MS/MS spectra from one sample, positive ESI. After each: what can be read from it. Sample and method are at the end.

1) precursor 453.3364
453.3366	100 = precursor
187.0389	82 = C11H7O3+
189.0547	49 = C11H9O3+
201.0547	31 = C12H9O3+
215.0703	27 = C13H11O3+
243.1015	23 = C15H15O3+
229.0864	23 = C14H13O3+
183.0442	18 = C12H7O2+
159.0446	15 = C10H7O2+
225.0915	13 = C15H13O2+
435.3277	13 = C30H43O2+
257.1183	12 = C16H17O3+
199.0753	12 = C13H11O2+
239.1069	11 = C16H15O2+
85.1014	11 = C6H13+
213.0911	10 = C14H13O2+
173.0595	10 = C11H9O2+
211.0758	10 = C14H11O2+
197.0599	10 = C13H9O2+
187.0750	9 = C12H11O2+
97.1011	9 = C7H13+
81.0701	9 = C6H9+
Composition C30H45O3+; not identified further. Elutes at 6.5 min.

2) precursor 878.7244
431.3522	100 = C28H47O3+
167.0704	87 = C9H11O3+
151.0755	19 = C9H11O2+
207.1017	13 = C12H15O3+
193.0861	11 = C11H13O3+
165.0913	8 = C10H13O2+
203.1071	6 = C13H15O2+
165.0553	6 = C9H9O3+
189.0909	6 = C12H13O2+
95.0855	6 = C7H11+
177.0907	6 = C11H13O2+
85.1016	6 = C6H13+
221.1170	6 = C13H17O3+
413.3414	5 = C28H45O2+
81.0701	5 = C6H9+
181.0860	5 = C10H13O3+
83.0858	5 = C6H11+
179.0710	4 = C10H11O3+
109.1013	4
195.1017	4
217.1221	3
Composition C56H96NO6+; not identified further. This ion alone may not settle the call. Elutes at 6.5 min.

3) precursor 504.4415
431.3526	100 = C28H47O3+
167.0705	74 = C9H11O3+
151.0755	20 = C9H11O2+
207.1018	9 = C12H15O3+
189.0917	6 = C12H13O2+
492.3829	6
193.0845	5
177.0919	5 = C11H13O2+
230.2284	5
231.8336	5
Best ion formula, uncertain: C32H58NO3+. Elutes at 6.5 min.

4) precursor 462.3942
431.3521	100 = C28H47O3+
167.0704	87 = C9H11O3+
207.1020	15 = C12H15O3+
193.0861	14 = C11H13O3+
151.0757	14 = C9H11O2+
221.1174	9 = C13H17O3+
165.0548	9 = C9H9O3+
95.0855	8 = C7H11+
165.0913	8 = C10H13O2+
203.1074	8 = C13H15O2+
189.0905	5 = C12H13O2+
413.3421	4 = C28H45O2+
177.0907	4
81.0701	4
Best ion formula, uncertain: C29H52NO3+. This ion alone may not settle the call. Elutes at 6.7 min.

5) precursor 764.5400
575.5038	100 = C37H67O4+
97.1014	16 = C7H13+
83.0858	14 = C6H11+
81.0703	11 = C6H9+
135.1167	6 = C10H15+
111.1166	6 = C8H15+
109.1010	5 = C8H13+
95.0856	5 = C7H11+
288.2706	4
592.2716	4
637.2814	4
462.7556	4
93.0702	4
574.8831	3
667.7006	3
121.1015	3
122.0305	3
79.0545	3
130.8576	3
484.4904	3
120.9837	3
Likely formula C40H75O10P ([M+NH4]+, ion C40H79NO10P+). Elutes at 7.7 min.

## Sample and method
Organism or sample type: Cucumis melo
MS platform: q-exactive
Sample: treatment: seed bacterization with Bacillus subtilis 3610; time: 45 days plant; material: leaf
Dataset: Bacterized plants 2 - control and 3610
